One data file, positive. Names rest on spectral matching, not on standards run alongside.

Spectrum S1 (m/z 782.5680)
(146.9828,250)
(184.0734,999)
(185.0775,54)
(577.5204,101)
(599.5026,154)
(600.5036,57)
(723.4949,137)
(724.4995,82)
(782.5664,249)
Fragment formulas: 723.4949 C39H73NaO8P+, 146.9828 C2H5NaO4P+. Ion formula C42H82NNaO8P+; adduct and structure open. Confidence 0.97. Retention 544 s.

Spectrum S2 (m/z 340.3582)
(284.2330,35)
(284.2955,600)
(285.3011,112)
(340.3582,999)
Ion formula C22H46NO+; adduct and structure open. Confidence 0.99. Retention 592 s.

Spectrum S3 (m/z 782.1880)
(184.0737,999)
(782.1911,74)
Unassigned. Retention 630 s.

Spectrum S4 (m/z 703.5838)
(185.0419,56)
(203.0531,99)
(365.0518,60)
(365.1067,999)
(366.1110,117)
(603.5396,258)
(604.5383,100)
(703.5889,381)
Not annotated. Retention 635 s.

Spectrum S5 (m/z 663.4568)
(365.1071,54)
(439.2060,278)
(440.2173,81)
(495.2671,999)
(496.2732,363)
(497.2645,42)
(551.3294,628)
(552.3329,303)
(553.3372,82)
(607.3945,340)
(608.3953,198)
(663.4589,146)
C42H63O4P, seen as [M+H]+. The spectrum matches Tris(2,4-di-tert-butylphenyl)phosphate, CC(C)(C)c1ccc(OP(=O)(Oc2ccc(C(C)(C)C)cc2C(C)(C)C)Oc2ccc(C(C)(C)C)cc2C(C)(C)C)c(C(C)(C)C)c1 (MSI level 2). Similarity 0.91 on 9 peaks. Retention 707 s.

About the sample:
Source given for the study: food metagenome
Instrument: maXis
Preparation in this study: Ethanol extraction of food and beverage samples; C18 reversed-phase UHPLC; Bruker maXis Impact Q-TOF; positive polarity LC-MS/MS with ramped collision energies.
Sample metadata: material: food and beverage; method: C18 RP-UHPLC, Bruker maXis Impact Q-TOF, positive mode LC-MS/MS; extract: ethanol
Data set: Global Foodomics dataset 3500
